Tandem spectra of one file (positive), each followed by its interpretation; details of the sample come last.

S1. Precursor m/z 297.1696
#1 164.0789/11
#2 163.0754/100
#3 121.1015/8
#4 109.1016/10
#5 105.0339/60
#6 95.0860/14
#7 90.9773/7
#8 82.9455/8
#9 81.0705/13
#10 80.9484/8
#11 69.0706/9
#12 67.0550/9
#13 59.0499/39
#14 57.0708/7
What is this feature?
Ion C16H25O5+, likely [M+H]+ of C16H24O5; structure open. Class: Benzene and substituted derivatives. (p = 0.90). Retention 4.2 min.
Peaks:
- m/z 57.0708 C4H9+
- m/z 59.0499 C3H7O+
- m/z 67.0550 C5H7+
- m/z 69.0706 C5H9+
- m/z 81.0705 C6H9+
- m/z 95.0860 C7H11+
- m/z 105.0339 C7H5O+
- m/z 109.1016 C8H13+
- m/z 121.1015 C9H13+
- m/z 163.0754 C10H11O2+
Candidates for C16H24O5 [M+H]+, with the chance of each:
- CC(CO)OCC(C)OCC(C)OC(=O)c1ccccc1 0.18
- 2-[2-(2-hydroxypropoxy)propoxy]propyl benzoate, CC(O)COC(C)COC(C)COC(=O)c1ccccc1 0.05
- something else 0.77

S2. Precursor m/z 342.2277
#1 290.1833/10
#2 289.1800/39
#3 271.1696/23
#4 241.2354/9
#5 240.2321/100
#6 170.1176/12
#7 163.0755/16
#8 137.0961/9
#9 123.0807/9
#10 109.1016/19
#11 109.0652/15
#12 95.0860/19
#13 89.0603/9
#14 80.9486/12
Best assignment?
Ion formula C18H32NO5+; adduct and structure open. (p = 0.97). Retention 4.2 min.
Peaks:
- m/z 95.0860 C7H11+
- m/z 109.0652 C7H9O+
- m/z 109.1016 C8H13+
- m/z 123.0807 C8H11O+
- m/z 137.0961 C9H13O+
- m/z 163.0755 C10H11O2+
- m/z 170.1176 C9H16NO2+
- m/z 240.2321 C15H30NO+
- m/z 271.1696 C18H23O2+ (H9NO3 lost)
- m/z 289.1800 C18H25O3+ (2 H2O + NH3 lost)

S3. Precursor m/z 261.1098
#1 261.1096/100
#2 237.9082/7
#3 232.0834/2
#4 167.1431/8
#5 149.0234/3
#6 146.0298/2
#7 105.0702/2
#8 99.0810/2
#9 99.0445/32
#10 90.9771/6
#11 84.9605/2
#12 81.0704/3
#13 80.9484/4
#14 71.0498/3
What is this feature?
Ion C13H18NaO4+, likely [M+Na]+ of C13H18O4; structure open. Class: Benzene and substituted derivatives. Another ion of the same compound would help confirm this. (p = 0.93). Retention 3.9 min.
Peaks:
- m/z 71.0498 C4H7O+
- m/z 81.0704 C6H9+
- m/z 99.0445 C5H7O2+
- m/z 99.0810 C6H11O+
- m/z 105.0702 C8H9+
- m/z 149.0234 C8H5O3+
- m/z 261.1096 precursor

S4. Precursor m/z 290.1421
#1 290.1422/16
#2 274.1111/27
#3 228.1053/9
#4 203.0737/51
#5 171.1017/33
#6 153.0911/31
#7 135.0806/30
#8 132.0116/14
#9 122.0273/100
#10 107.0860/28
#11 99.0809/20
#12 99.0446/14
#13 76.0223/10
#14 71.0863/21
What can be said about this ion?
Ion C13H24NO4S+, likely [M+H]+ of C13H23NO4S; structure open. Class: Carboxylic acids and derivatives. (p = 0.71). Retention 2.8 min.
Peaks:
- m/z 71.0863 C5H11+
- m/z 76.0223 C2H6NS+
- m/z 99.0446 C5H7O2+
- m/z 99.0809 C6H11O+
- m/z 107.0860 C8H11+
- m/z 122.0273 C3H8NO2S+
- m/z 132.0116 C4H6NO2S+
- m/z 135.0806 C9H11O+
- m/z 153.0911 C9H13O2+
- m/z 171.1017 C9H15O3+
- m/z 203.0737 C9H15O3S+ (C4H9NO lost)
- m/z 228.1053 C11H18NO2S+ (C2H6O2 lost)
- m/z 274.1111 C12H20NO4S+ (CH4 lost)
- m/z 290.1422 precursor

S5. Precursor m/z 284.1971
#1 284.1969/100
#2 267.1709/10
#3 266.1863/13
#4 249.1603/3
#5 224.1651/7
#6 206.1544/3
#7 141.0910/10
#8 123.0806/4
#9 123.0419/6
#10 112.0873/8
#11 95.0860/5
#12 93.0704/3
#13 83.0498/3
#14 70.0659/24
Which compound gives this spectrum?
Ion formula C14H26N3O3+; adduct and structure open. (p = 0.96). Retention 2.8 min.
Peaks:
- m/z 70.0659 C4H8N+
- m/z 83.0498 C5H7O+
- m/z 93.0704 C7H9+
- m/z 95.0860 C7H11+
- m/z 112.0873 C5H10N3+
- m/z 123.0806 C8H11O+
- m/z 141.0910 C8H13O2+
- m/z 206.1544 C13H20NO+ (CH6N2O2 lost)
- m/z 224.1651 C13H22NO2+ (CH4N2O lost)
- m/z 249.1603 C14H21N2O2+ (H2O + NH3 lost)
- m/z 266.1863 C14H24N3O2+ (H2O lost)
- m/z 267.1709 C14H23N2O3+ (NH3 lost)
- m/z 284.1969 precursor

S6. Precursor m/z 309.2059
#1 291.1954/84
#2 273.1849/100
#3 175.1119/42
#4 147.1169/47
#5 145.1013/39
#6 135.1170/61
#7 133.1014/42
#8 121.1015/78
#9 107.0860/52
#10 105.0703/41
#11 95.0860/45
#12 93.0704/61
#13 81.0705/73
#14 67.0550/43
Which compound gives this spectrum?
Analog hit: FA 18:2;O3 | [M+H-H2O]+ | delta -2.0157 | -H2. Ion formula C18H29O4+. The formula is firmer than the structure. Retention 4.4 min.
Peaks:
- m/z 67.0550 C5H7+
- m/z 81.0705 C6H9+
- m/z 93.0704 C7H9+
- m/z 95.0860 C7H11+
- m/z 105.0703 C8H9+
- m/z 107.0860 C8H11+
- m/z 121.1015 C9H13+
- m/z 133.1014 C10H13+
- m/z 135.1170 C10H15+
- m/z 145.1013 C11H13+
- m/z 147.1169 C11H15+
- m/z 175.1119 C12H15O+
- m/z 273.1849 C18H25O2+ (2 H2O lost)
- m/z 291.1954 C18H27O3+ (H2O lost)

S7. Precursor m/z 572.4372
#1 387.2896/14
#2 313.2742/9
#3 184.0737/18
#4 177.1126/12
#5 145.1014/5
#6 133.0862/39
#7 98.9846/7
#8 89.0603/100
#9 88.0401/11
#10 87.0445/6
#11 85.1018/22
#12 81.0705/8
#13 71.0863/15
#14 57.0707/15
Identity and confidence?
Ion formula C28H62NO10+; adduct and structure open. Class: Organooxygen compounds. (p = 1.00). Retention 5.4 min.
Peaks:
- m/z 57.0707 C4H9+
- m/z 71.0863 C5H11+
- m/z 81.0705 C6H9+
- m/z 85.1018 C6H13+
- m/z 87.0445 C4H7O2+
- m/z 89.0603 C4H9O2+
- m/z 133.0862 C6H13O3+
- m/z 145.1014 C11H13+
- m/z 177.1126 C8H17O4+
- m/z 184.0737 C9H12O4+•
- m/z 313.2742 C19H37O3+

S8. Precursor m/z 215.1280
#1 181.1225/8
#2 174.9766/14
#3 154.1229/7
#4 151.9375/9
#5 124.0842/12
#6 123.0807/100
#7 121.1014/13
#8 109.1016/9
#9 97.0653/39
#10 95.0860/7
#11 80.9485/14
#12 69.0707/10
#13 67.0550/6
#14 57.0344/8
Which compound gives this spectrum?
Ion C11H19O4+, likely [M+H]+ of C11H18O4; structure open. (p = 0.93). Retention 3.5 min.
Peaks:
- m/z 57.0344 C3H5O+
- m/z 67.0550 C5H7+
- m/z 69.0707 C5H9+
- m/z 95.0860 C7H11+
- m/z 97.0653 C6H9O+
- m/z 109.1016 C8H13+
- m/z 121.1014 C9H13+ (C2H6O4 lost)
- m/z 123.0807 C8H11O+ (C3H8O3 lost)

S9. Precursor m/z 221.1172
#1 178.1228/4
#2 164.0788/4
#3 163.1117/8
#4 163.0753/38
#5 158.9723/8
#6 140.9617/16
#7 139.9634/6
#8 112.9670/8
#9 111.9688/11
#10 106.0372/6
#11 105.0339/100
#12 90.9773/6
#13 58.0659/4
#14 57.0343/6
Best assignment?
Ion formula C13H17O3+; adduct and structure open. Another ion of the same compound would help confirm this. (p = 0.97). Retention 3.9 min.
Peaks:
- m/z 57.0343 C3H5O+
- m/z 105.0339 C7H5O+
- m/z 163.0753 C10H11O2+ (C3H6O lost)
- m/z 163.1117 C11H15O+ (C2H2O2 lost)

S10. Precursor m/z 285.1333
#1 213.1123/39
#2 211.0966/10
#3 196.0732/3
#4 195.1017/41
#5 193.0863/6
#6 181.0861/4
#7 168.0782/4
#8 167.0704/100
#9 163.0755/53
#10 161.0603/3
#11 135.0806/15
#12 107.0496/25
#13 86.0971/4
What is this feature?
Ion C14H21O6+, likely [M+H]+ of C14H20O6; structure open. (p = 0.83). Retention 2.6 min.
Peaks:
- m/z 107.0496 C7H7O+
- m/z 135.0806 C9H11O+
- m/z 163.0755 C10H11O2+
- m/z 167.0704 C9H11O3+
- m/z 193.0863 C11H13O3+ (C3H8O3 lost)
- m/z 195.1017 C11H15O3+ (C3H6O3 lost)
- m/z 211.0966 C11H15O4+ (C3H6O2 lost)
- m/z 213.1123 C11H17O4+ (C3H4O2 lost)

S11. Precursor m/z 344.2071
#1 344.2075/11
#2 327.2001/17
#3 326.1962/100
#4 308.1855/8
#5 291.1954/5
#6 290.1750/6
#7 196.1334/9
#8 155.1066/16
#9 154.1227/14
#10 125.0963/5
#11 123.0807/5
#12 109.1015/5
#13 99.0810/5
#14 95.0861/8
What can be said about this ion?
Ion C17H30NO6+, likely [M+H]+ of C17H29NO6; structure open. (p = 0.83). Retention 3.6 min.
Peaks:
- m/z 95.0861 C7H11+
- m/z 99.0810 C6H11O+
- m/z 109.1015 C8H13+
- m/z 123.0807 C8H11O+
- m/z 125.0963 C8H13O+
- m/z 154.1227 C9H16NO+
- m/z 155.1066 C9H15O2+
- m/z 196.1334 C11H18NO2+
- m/z 290.1750 C17H24NO3+ (3 H2O lost)
- m/z 326.1962 C17H28NO5+ (H2O lost)
- m/z 344.2075 precursor

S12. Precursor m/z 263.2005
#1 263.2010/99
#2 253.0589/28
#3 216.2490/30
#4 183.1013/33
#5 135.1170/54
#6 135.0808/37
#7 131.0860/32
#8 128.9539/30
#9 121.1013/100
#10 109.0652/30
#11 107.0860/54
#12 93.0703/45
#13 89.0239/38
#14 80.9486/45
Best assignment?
Ion formula C17H27O2+; adduct and structure open. (p = 0.93). Retention 4.4 min.
Peaks:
- m/z 93.0703 C7H9+
- m/z 107.0860 C8H11+
- m/z 109.0652 C7H9O+
- m/z 121.1013 C9H13+
- m/z 131.0860 C10H11+
- m/z 135.0808 C9H11O+
- m/z 135.1170 C10H15+
- m/z 263.2010 precursor
Candidates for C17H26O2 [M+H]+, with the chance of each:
- CC(=O)OCC=C(C)CCC1(C)C2CC3C(C2)C31C 0.20
- alpha-Santalyl acetate, CC(=O)OCC(C)=CCCC1(C)C2CC3C(C2)C31C 0.11
- CCOC(=O)C(C)=CCCC1(C)C2CC=C(C)C1C2 0.09
- something else 0.60

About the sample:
Species: Homo sapiens
Acquired on: Q Exactive
Study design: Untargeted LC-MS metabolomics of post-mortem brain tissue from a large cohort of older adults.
Material: brain tissue
Study: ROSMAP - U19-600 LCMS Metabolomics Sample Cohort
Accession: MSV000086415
